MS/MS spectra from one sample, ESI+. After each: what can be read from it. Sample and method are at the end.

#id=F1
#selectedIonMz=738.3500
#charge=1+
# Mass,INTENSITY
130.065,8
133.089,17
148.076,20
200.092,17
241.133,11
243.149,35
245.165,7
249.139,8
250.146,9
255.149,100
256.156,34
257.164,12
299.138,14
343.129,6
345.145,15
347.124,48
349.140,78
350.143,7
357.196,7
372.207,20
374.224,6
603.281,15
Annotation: No annotation. Observed at 3.3 min.

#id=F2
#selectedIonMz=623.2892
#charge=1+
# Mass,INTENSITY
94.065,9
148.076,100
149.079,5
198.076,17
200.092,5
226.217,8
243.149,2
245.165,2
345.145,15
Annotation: Unassigned. Observed at 3.2 min.

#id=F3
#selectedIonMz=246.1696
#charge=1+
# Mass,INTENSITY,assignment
95.049,5,C6H7O+
95.086,5,C7H11+
109.101,100,C8H13+
110.105,3,
119.086,8,C9H11+
123.117,29,C9H15+
127.112,83,C8H15O+
133.101,5,C10H13+
137.096,15,C9H13O+
143.086,5,C11H11+
151.112,5,C10H15O+
155.107,14,C9H15O2+
161.096,12,C11H13O+
173.117,28,C9H17O3+
179.107,47,C11H15O2+
183.138,3,
185.132,10,
197.117,91,C11H17O3+
198.121,5,
211.133,29,C12H19O3+
227.143,4,
229.143,7,C12H21O4+
Annotation: The ion is C12H24NO4+. Observed at 2.8 min.

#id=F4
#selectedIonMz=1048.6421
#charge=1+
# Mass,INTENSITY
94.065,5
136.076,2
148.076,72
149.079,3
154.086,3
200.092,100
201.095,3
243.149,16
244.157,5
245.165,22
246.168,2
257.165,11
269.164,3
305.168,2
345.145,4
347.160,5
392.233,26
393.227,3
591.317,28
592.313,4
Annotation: Not annotated. Observed at 3.1 min.

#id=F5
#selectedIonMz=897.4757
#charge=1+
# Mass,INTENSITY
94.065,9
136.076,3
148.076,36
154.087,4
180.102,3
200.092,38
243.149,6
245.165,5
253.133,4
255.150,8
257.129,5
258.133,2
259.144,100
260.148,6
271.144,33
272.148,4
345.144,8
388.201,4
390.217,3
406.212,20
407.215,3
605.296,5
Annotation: No annotation. Observed at 2.9 min.

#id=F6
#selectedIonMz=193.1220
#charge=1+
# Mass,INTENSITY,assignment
67.055,11,C5H7+
69.070,9,C5H9+
79.054,7,C6H7+
81.070,16,C6H9+
91.054,19,C7H7+
93.070,6,C7H9+
95.049,15,C6H7O+
97.065,16,C6H9O+
99.080,6,C6H11O+
105.070,11,C8H9+
109.065,11,C7H9O+
113.060,12,C6H9O2+
119.086,19,C9H11+
129.070,10,C10H9+
131.086,7,C10H11+
133.101,13,C10H13+
147.117,100,C11H15+
149.096,23,C10H13O+
157.101,44,C12H13+
165.127,8,C11H17O+
175.112,86,C12H15O+
193.122,88,precursor
Annotation: The ion is C12H17O2+. Observed at 3.0 min.

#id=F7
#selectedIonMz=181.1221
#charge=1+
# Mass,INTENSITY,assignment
59.050,1,C3H7O+
69.070,1,C5H9+
79.054,1,C6H7+
81.070,2,C6H9+
93.070,3,C7H9+
95.085,6,C7H11+
107.085,10,C8H11+
109.101,1,C8H13+
119.085,1,C9H11+
121.065,1,C8H9O+
121.101,6,C9H13+
123.080,2,C8H11O+
125.060,2,C7H9O2+
135.117,22,C10H15+
136.120,1,
137.132,1,C10H17+
139.075,4,C8H11O2+
145.101,5,C11H13+
153.127,1,C10H17O+
163.112,17,C11H15O+
164.115,1,
181.122,100,precursor
Annotation: Level 2: Dihydroactinidiolide | C11H16O2 | [M+H]+ | CC1(C)CCCC2(C)OC(=O)C=C12. (Organoheterocyclic compounds > Benzofurans). Observed at 3.2 min.

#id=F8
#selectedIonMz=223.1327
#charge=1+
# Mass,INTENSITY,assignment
71.086,12,C5H11+
73.029,10,C3H5O2+
81.070,8,C6H9+
89.060,5,
93.070,6,C7H9+
95.086,6,C7H11+
97.065,14,C6H9O+
99.080,7,C6H11O+
107.085,5,C8H11+
109.065,7,C7H9O+
121.065,26,C8H9O+
149.133,5,C11H17+
163.112,6,C11H15O+
167.070,22,C9H11O3+
177.127,13,C12H17O+
179.143,10,C12H19O+
181.088,8,
181.122,100,C11H17O2+
182.126,8,
195.138,27,C12H19O2+
205.122,5,C13H17O2+
223.133,96,precursor
Annotation: The ion is C13H19O3+. Observed at 3.2 min.

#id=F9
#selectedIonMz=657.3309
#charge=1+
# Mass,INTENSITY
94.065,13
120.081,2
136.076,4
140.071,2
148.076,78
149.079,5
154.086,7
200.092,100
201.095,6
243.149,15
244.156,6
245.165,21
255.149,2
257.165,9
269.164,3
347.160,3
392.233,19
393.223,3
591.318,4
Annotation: Unassigned. Observed at 3.1 min.

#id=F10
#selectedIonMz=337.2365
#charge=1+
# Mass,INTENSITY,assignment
81.070,19,C6H9+
93.070,25,C7H9+
95.086,100,C7H11+
107.086,16,C8H11+
109.101,37,C8H13+
119.086,14,C9H11+
121.101,45,C9H13+
133.101,9,C10H13+
135.117,21,C10H15+
137.096,43,C9H13O+
145.101,13,C11H13+
147.117,15,C11H15+
155.107,32,C9H15O2+
159.117,8,C12H15+
163.112,14,C11H15O+
165.091,28,C10H13O2+
173.133,9,C13H17+
181.122,12,C11H17O2+
283.205,9,C20H27O+
301.216,26,C20H29O2+
319.226,24,C20H31O3+
337.236,38,precursor
Annotation: The ion is C20H33O4+. Observed at 3.1 min.

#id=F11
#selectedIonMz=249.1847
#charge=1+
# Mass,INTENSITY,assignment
55.055,14,C4H7+
69.070,22,C5H9+
81.070,22,C6H9+
85.065,14,C5H9O+
93.070,25,C7H9+
95.086,34,C7H11+
107.086,44,C8H11+
109.101,39,C8H13+
119.086,25,C9H11+
121.101,50,C9H13+
123.117,13,C9H15+
127.075,15,C7H11O2+
133.101,37,C10H13+
135.117,57,C10H15+
147.117,19,C11H15+
175.112,19,C12H15O+
179.107,27,C11H15O2+
189.127,15,C13H17O+
189.164,30,C14H21+
193.122,34,C12H17O2+
231.174,20,C16H23O+
249.185,100,precursor
Annotation: The ion is C16H25O2+. Observed at 2.7 min.

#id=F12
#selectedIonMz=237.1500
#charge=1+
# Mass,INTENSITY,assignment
56.965,8,
73.029,10,C3H5O2+
81.070,10,C6H9+
87.044,12,C4H7O2+
93.070,8,C7H9+
95.086,10,C7H11+
107.085,16,C8H11+
109.101,8,C8H13+
121.101,14,C9H13+
135.080,37,C9H11O+
135.117,7,C10H15+
149.096,12,C10H13O+
163.148,15,C12H19+
173.133,13,C13H17+
177.091,7,C11H13O2+
177.127,11,C12H17O+
181.086,43,C10H13O3+
191.143,51,C13H19O+
195.138,25,C12H19O2+
209.154,11,C13H21O2+
219.138,62,C14H19O2+
237.148,100,precursor
Annotation: The ion is C14H21O3+. Observed at 3.0 min.

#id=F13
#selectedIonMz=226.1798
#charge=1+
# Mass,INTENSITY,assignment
55.055,17,C4H7+
56.965,11,
67.054,12,C5H7+
69.070,19,C5H9+
81.070,36,C6H9+
83.086,28,C6H11+
93.070,21,C7H9+
95.085,54,C7H11+
97.065,7,C6H9O+
97.101,25,C7H13+
105.070,7,
107.085,18,C8H11+
109.101,11,C8H13+
121.101,23,C9H13+
149.132,12,
163.148,33,C12H19+
173.132,16,
180.175,52,C12H22N+
181.158,11,C12H21O+
208.169,19,
209.117,16,
226.181,100,precursor
Annotation: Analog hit: FA 13:1;O2 | [M+H-H2O]+ | delta -0.9840 | +HN -O. That gives C13H24NO2+. The formula is firmer than the structure. Observed at 3.0 min.

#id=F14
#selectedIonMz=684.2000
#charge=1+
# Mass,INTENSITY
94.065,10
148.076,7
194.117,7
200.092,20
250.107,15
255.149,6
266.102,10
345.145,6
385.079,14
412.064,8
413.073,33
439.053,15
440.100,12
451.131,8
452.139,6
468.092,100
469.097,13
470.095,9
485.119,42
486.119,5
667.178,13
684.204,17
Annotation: No confident match or formula. Observed at 3.0 min.

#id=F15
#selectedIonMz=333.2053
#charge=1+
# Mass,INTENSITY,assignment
69.070,57,C5H9+
81.070,72,C6H9+
83.049,55,C5H7O+
93.070,56,C7H9+
95.086,81,C7H11+
105.070,48,C8H9+
107.086,91,C8H11+
109.065,41,C7H9O+
109.101,78,C8H13+
119.086,68,C9H11+
121.101,65,C9H13+
133.101,54,C10H13+
137.096,41,C9H13O+
145.101,43,C11H13+
175.112,49,C12H15O+
189.127,49,C13H17O+
255.149,87,
269.189,70,C19H25O+
287.200,100,C19H27O2+
297.184,46,C20H25O2+
315.197,65,C20H27O3+
333.205,83,precursor
Annotation: The ion is C20H29O4+. Observed at 3.3 min.

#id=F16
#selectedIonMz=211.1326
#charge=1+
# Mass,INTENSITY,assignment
67.055,15,C5H7+
69.070,14,C5H9+
79.054,8,C6H7+
81.070,28,C6H9+
91.054,25,C7H7+
95.049,13,C6H7O+
97.065,20,C6H9O+
105.070,18,C8H9+
109.065,9,C7H9O+
113.060,8,C6H9O2+
119.086,22,C9H11+
121.101,9,C9H13+
123.117,8,C9H15+
129.070,9,C10H9+
131.085,7,C10H11+
133.101,20,C10H13+
147.117,100,C11H15+
149.096,9,C10H13O+
157.101,48,C12H13+
165.127,22,C11H17O+
175.112,77,C12H15O+
193.122,42,C12H17O2+
Annotation: The ion is C12H19O3+. Observed at 3.0 min.

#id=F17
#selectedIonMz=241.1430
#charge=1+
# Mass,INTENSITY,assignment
71.086,11,C5H11+
81.070,5,C6H9+
93.070,5,C7H9+
95.086,3,
97.065,17,C6H9O+
99.080,8,C6H11O+
107.086,4,C8H11+
109.065,3,
121.065,12,C8H9O+
125.060,5,C7H9O2+
135.080,3,
149.132,6,C11H17+
167.070,11,C9H11O3+
167.143,5,C11H19O+
177.127,16,C12H17O+
179.143,5,C12H19O+
181.122,33,C11H17O2+
194.063,10,
195.138,37,C12H19O2+
205.123,4,C13H17O2+
223.133,100,C13H19O3+
224.136,7,
Annotation: Ion C13H21O4+, likely [M+H]+ of C13H20O4; structure open. Observed at 3.2 min.

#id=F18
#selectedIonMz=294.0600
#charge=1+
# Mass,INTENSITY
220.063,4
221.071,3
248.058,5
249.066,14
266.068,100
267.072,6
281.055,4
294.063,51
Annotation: No confident match or formula. Observed at 3.0 min.

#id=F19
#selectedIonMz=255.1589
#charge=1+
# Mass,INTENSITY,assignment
71.086,3,
95.086,2,
101.023,2,
107.085,2,
111.080,3,
130.065,3,
135.080,7,C9H11O+
163.148,3,
181.086,11,C10H13O3+
191.143,9,C13H19O+
193.159,3,
195.138,14,C12H19O2+
209.154,15,C13H21O2+
219.138,8,C14H19O2+
237.149,100,C14H21O3+
238.152,6,
Annotation: Ion C14H23O4+, likely [M+H]+ of C14H22O4; structure open. Observed at 3.3 min.

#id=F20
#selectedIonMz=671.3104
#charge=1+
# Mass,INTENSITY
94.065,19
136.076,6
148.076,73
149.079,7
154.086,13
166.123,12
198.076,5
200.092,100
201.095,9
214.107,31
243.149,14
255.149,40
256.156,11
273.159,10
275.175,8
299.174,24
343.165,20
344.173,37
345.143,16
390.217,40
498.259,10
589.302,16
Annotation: No confident match or formula. Observed at 2.9 min.

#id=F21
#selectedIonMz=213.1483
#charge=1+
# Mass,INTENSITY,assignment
55.055,16,C4H7+
57.070,9,C4H9+
67.055,15,C5H7+
69.070,40,C5H9+
71.086,7,C5H11+
79.054,12,C6H7+
81.070,58,C6H9+
83.086,39,C6H11+
93.070,51,C7H9+
95.086,46,C7H11+
97.065,16,C6H9O+
107.085,43,C8H11+
109.101,12,C8H13+
111.081,18,C7H11O+
121.101,26,C9H13+
135.117,34,C10H15+
149.133,100,C11H17+
150.136,7,
159.117,17,C12H15+
167.143,16,C11H19O+
177.128,14,C12H17O+
185.071,8,
Annotation: The ion is C12H21O3+. Observed at 3.1 min.
Ranked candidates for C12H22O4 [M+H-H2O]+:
- Dodecanedioic acid, O=C(O)CCCCCCCCCCC(=O)O, p=0.13
- not listed, p=0.87

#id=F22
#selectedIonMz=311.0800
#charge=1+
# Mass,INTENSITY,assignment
92.049,20,C6H6N+
108.044,32,C6H6NO+
110.060,2,C6H8NO+
127.050,2,C5H7N2O2+
154.061,3,C6H8N3O2+
155.069,4,
156.011,66,C6H6NO2S+
156.077,74,C6H10N3O2+
157.081,2,
173.058,3,
218.023,11,C6H8N3O4S+
230.080,3,
245.103,18,C12H13N4O2+
311.080,100,precursor
Annotation: [M+H]+, C12H14N4O4S, COc1cc(NS(=O)(=O)c2ccc(N)cc2)nc(OC)n1, Sulfadimethoxine [level 2] Could also be Sulfadoxine (COc1ncnc(NS(=O)(=O)c2ccc(N)cc2)c1OC). Belongs to Benzene and substituted derivatives. Observed at 2.6 min.

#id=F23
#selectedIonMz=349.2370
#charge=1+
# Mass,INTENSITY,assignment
67.055,13,C5H7+
69.070,18,C5H9+
81.070,29,C6H9+
93.070,20,C7H9+
95.049,20,C6H7O+
95.085,19,C7H11+
107.085,18,C8H11+
109.065,45,C7H9O+
109.101,100,C8H13+
111.080,18,C7H11O+
119.086,14,C9H11+
121.101,14,C9H13+
123.080,21,C8H11O+
135.080,26,C9H11O+
161.096,13,C11H13O+
165.127,55,C11H17O+
179.143,14,C12H19O+
191.143,80,C13H19O+
207.138,36,C13H19O2+
287.200,16,C19H27O2+
317.211,15,C20H29O3+
349.239,30,precursor
Annotation: The ion is C21H33O4+. Observed at 3.1 min.

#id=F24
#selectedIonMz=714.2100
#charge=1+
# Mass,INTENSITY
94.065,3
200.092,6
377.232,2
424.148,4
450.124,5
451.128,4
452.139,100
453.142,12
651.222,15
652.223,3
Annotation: No confident match or formula. Observed at 3.2 min.

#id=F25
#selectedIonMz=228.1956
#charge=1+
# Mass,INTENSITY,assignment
55.055,16,C4H7+
67.055,28,C5H7+
69.070,20,C5H9+
81.070,43,C6H9+
83.086,43,C6H11+
93.070,12,C7H9+
95.085,100,C7H11+
97.065,10,C6H9O+
97.101,28,C7H13+
107.086,8,C8H11+
109.101,63,C8H13+
111.080,10,C7H11O+
119.085,16,C9H11+
123.117,9,C9H15+
133.101,20,C10H13+
137.096,8,
147.117,12,C11H15+
151.148,10,C11H19+
175.148,62,C13H19+
193.159,24,C13H21O+
211.169,9,C13H23O2+
228.196,10,precursor
Annotation: The ion is C13H26NO2+. Likely class: Fatty Acyls. Observed at 3.3 min.

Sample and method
Source given for the study: environmental samples
Acquired on: Q Exactive
Preparation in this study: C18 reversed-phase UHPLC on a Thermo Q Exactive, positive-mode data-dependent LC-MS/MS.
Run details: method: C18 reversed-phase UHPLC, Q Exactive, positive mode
Study: EMP 500 Metabolomics
Tags: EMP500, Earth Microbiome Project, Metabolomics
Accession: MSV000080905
